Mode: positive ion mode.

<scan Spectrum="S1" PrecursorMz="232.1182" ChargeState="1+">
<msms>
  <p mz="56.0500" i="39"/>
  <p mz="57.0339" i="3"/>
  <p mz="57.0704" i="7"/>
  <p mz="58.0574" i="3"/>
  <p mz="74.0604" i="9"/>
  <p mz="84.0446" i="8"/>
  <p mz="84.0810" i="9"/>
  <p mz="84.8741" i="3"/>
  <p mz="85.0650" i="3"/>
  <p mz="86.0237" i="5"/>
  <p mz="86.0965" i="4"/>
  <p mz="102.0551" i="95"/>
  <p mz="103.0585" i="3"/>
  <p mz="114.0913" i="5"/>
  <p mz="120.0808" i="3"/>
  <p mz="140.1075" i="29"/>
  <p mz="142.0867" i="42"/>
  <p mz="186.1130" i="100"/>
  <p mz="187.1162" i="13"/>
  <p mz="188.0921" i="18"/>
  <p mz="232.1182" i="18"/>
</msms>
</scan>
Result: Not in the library, but it fragments like a known compound (CCC(NC(C(=O)O)C(C)O)C(=O)O) offset by +26.0157 = +C2H2. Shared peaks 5, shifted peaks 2. Formula C10H17NO5, [M+H]+. The scaffold is a hypothesis. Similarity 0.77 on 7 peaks. Retention time: 29 s.
Peak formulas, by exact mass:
  232.1182 = C10H18NO5+ (precursor)
  188.0921 = C8H14NO4+ (C2H4O lost)
  186.1130 = C9H16NO3+ (CH2O2 lost)
  142.0867 = C7H12NO2+ (C3H6O3 lost)
  140.1075 = C8H14NO+ (C2H4O4 lost)
  114.0913 = C6H12NO+
  102.0551 = C4H8NO2+
  74.0604 = C3H8NO+
  56.0500 = C3H6N+

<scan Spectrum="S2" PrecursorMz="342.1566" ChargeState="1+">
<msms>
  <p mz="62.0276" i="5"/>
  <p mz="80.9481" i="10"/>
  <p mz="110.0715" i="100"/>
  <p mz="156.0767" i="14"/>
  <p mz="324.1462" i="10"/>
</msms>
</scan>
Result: Tentative composition C17H20N5O3+. Retention time: 37 s.
Peak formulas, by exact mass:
  324.1462 = C17H18N5O2+ (H2O lost)
  156.0767 = C6H10N3O2+
  110.0715 = C5H8N3+

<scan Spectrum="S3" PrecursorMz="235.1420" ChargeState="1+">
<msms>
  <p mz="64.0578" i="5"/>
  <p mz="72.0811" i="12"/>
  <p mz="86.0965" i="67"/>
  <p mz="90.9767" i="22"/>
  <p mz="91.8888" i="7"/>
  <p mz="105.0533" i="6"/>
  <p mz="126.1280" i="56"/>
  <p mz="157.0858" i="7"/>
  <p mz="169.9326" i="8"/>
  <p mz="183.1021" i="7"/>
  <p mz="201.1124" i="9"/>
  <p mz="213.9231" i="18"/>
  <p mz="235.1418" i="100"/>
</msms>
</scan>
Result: Composition C11H20N2NaO2+; not identified further. Class: Carboxylic acids and derivatives. Another ion of the same compound would help confirm this. Retention time: 160 s.
Peak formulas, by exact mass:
  235.1418 = C11H20N2NaO2+ (precursor)
  126.1280 = C8H16N+
  86.0965 = C5H12N+
  72.0811 = C4H10N+

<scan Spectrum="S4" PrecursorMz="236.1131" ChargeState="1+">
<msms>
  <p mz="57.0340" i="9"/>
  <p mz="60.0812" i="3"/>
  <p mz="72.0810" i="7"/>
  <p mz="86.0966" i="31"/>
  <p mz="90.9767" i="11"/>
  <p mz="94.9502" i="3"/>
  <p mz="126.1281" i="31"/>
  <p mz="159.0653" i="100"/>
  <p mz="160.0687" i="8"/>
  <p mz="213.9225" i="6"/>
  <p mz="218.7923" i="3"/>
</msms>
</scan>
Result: Composition C9H18NO6+; not identified further. Retention time: 175 s.
Peak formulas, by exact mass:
  159.0653 = C7H11O4+ (C2H7NO2 lost)
  57.0340 = C3H5O+

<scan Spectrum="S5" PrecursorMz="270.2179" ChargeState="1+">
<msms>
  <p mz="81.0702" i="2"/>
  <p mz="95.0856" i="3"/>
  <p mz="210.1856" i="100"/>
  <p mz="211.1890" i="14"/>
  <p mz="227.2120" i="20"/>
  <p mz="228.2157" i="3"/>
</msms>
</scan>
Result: C14H28N3O2+; most likely C14H27N3O2 as [M+H]+. No structure assigned. Retention time: 198 s.
Peak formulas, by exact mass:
  227.2120 = C13H27N2O+ (HNCO lost)
  210.1856 = C13H24NO+ (CH4N2O lost)

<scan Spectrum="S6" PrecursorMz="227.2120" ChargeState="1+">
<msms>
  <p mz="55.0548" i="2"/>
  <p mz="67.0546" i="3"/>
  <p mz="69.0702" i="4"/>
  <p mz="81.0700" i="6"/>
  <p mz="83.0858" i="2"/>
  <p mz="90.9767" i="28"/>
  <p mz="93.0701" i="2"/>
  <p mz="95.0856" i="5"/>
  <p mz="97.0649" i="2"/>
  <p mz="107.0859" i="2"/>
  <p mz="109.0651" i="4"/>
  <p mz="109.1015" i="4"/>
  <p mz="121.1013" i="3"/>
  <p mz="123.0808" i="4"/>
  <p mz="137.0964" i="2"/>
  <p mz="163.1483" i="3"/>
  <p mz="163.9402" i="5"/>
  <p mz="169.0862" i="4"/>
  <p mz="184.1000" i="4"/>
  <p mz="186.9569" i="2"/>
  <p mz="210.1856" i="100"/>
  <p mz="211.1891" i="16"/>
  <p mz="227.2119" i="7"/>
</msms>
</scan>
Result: Tentative composition C13H27N2O+. Retention time: 198 s.
Peak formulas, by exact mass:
  227.2119 = C13H27N2O+ (precursor)
  210.1856 = C13H24NO+ (NH3 lost)
  123.0808 = C8H11O+
  109.1015 = C8H13+
  95.0856 = C7H11+
  81.0700 = C6H9+

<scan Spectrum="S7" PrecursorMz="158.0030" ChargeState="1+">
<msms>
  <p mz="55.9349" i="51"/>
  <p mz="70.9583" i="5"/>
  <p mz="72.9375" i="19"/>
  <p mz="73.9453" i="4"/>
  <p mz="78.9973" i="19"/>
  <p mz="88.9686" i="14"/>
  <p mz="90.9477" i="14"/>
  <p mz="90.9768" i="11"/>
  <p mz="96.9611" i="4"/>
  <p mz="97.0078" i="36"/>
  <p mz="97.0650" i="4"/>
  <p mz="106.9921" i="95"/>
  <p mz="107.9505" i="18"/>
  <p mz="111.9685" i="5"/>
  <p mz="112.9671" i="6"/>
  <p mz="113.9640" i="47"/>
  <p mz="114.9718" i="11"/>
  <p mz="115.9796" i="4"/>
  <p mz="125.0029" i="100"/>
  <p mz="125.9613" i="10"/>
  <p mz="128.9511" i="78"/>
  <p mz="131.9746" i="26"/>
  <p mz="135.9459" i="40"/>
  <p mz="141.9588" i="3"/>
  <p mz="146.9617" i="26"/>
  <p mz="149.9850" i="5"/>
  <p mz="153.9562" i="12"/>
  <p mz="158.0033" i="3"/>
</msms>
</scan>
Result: Unknown. Retention time: 199 s.

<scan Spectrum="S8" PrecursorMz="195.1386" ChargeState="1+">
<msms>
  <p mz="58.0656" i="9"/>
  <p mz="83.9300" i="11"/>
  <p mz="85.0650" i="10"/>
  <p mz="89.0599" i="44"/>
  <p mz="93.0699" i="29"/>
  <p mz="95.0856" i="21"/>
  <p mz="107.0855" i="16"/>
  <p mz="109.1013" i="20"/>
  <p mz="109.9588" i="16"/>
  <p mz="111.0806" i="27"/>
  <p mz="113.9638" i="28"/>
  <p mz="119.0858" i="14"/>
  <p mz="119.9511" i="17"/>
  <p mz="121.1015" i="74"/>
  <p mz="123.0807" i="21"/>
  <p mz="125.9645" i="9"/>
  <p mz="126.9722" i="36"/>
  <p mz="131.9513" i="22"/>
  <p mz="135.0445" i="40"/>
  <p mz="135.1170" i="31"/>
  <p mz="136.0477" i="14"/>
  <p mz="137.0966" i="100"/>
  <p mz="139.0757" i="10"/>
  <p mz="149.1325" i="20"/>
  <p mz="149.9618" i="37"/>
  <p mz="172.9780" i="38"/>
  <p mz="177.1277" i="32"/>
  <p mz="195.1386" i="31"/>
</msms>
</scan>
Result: Composition C12H19O2+; not identified further. Retention time: 215 s.
Peak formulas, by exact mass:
  195.1386 = C12H19O2+ (precursor)
  177.1277 = C12H17O+ (H2O lost)
  149.1325 = C11H17+ (CH2O2 lost)
  139.0757 = C8H11O2+ (C4H8 lost)
  137.0966 = C9H13O+ (C3H6O lost)
  135.1170 = C10H15+ (C2H4O2 lost)
  123.0807 = C8H11O+ (C4H8O lost)
  121.1015 = C9H13+ (C3H6O2 lost)
  119.0858 = C9H11+ (C3H8O2 lost)
  111.0806 = C7H11O+ (C5H8O lost)
  109.1013 = C8H13+ (C4H6O2 lost)
  107.0855 = C8H11+ (C4H8O2 lost)
  95.0856 = C7H11+
  93.0699 = C7H9+
  85.0650 = C5H9O+

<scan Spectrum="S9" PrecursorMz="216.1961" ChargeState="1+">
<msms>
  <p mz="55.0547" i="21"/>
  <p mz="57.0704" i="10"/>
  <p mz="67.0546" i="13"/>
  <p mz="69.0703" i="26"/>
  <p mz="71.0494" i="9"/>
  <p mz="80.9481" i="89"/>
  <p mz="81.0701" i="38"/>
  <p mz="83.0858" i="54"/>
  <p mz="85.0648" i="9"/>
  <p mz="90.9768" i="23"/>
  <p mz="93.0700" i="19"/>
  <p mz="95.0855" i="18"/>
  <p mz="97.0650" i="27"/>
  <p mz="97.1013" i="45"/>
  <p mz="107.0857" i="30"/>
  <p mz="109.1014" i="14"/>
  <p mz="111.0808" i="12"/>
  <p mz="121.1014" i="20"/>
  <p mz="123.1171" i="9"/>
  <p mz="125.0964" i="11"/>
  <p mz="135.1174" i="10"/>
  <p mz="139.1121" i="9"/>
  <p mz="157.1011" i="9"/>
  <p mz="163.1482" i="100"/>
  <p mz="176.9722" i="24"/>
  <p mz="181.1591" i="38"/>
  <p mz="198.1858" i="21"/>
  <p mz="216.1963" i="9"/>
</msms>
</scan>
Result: Composition C12H26NO2+; not identified further. Retention time: 215 s.
Peak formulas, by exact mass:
  216.1963 = C12H26NO2+ (precursor)
  198.1858 = C12H24NO+ (H2O lost)
  181.1591 = C12H21O+ (H2O + NH3 lost)
  163.1482 = C12H19+ (2 H2O + NH3 lost)
  139.1121 = C9H15O+ (C3H11NO lost)
  135.1174 = C10H15+ (C2H11NO2 lost)
  123.1171 = C9H15+ (C3H11NO2 lost)
  121.1014 = C9H13+ (C3H13NO2 lost)
  111.0808 = C7H11O+
  109.1014 = C8H13+
  107.0857 = C8H11+
  97.1013 = C7H13+
  97.0650 = C6H9O+
  95.0855 = C7H11+
  93.0700 = C7H9+
  85.0648 = C5H9O+
  83.0858 = C6H11+
  81.0701 = C6H9+
  71.0494 = C4H7O+
  69.0703 = C5H9+
  67.0546 = C5H7+
  57.0704 = C4H9+
  55.0547 = C4H7+
Chance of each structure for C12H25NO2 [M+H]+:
  12-hydroxydodecanamide, NC(=O)CCCCCCCCCCCO (0.15)
  3-hydroxydodecanamide, CCCCCCCCCC(O)CC(N)=O (0.07)
  other (0.78)

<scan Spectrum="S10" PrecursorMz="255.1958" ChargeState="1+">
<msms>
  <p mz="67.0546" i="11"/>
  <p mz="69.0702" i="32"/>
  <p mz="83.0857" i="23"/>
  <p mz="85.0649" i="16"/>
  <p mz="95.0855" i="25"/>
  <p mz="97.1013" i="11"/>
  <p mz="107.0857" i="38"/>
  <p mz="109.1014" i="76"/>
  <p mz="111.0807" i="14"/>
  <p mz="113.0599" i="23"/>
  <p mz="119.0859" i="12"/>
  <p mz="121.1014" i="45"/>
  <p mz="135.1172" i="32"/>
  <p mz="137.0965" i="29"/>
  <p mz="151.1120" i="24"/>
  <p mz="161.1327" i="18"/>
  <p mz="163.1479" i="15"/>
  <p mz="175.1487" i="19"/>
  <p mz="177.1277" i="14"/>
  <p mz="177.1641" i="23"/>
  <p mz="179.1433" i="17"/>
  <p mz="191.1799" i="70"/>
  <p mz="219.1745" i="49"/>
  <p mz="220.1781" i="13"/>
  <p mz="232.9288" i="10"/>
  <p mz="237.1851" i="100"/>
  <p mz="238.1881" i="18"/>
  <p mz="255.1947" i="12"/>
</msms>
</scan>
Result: Composition C15H27O3+; not identified further. Retention time: 272 s.
Peak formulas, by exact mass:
  255.1947 = C15H27O3+ (precursor)
  237.1851 = C15H25O2+ (H2O lost)
  219.1745 = C15H23O+ (2 H2O lost)
  191.1799 = C14H23+ (CH2O2 + H2O lost)
  179.1433 = C12H19O+ (C3H8O2 lost)
  177.1641 = C13H21+ (C2H6O3 lost)
  177.1277 = C12H17O+ (C3H10O2 lost)
  175.1487 = C13H19+ (C2H8O3 lost)
  163.1479 = C12H19+ (C3H8O3 lost)
  161.1327 = C12H17+ (C3H10O3 lost)
  151.1120 = C10H15O+
  137.0965 = C9H13O+
  135.1172 = C10H15+
  121.1014 = C9H13+
  119.0859 = C9H11+
  113.0599 = C6H9O2+
  111.0807 = C7H11O+
  109.1014 = C8H13+
  107.0857 = C8H11+
  97.1013 = C7H13+
  95.0855 = C7H11+
  85.0649 = C5H9O+
  83.0857 = C6H11+
  69.0702 = C5H9+
  67.0546 = C5H7+

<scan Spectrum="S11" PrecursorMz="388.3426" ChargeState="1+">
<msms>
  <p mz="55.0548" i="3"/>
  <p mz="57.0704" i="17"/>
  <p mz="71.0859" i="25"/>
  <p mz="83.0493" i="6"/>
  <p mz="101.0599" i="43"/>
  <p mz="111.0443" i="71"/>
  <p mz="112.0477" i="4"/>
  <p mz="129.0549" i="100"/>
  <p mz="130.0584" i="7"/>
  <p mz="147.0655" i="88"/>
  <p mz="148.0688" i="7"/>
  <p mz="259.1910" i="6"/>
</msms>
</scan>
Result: Composition C22H46NO4+; not identified further. Class: Fatty Acyls. Retention time: 447 s.
Peak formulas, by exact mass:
  259.1910 = C14H27O4+
  147.0655 = C6H11O4+
  129.0549 = C6H9O3+
  111.0443 = C6H7O2+
  101.0599 = C5H9O2+
  83.0493 = C5H7O+
  71.0859 = C5H11+
  57.0704 = C4H9+
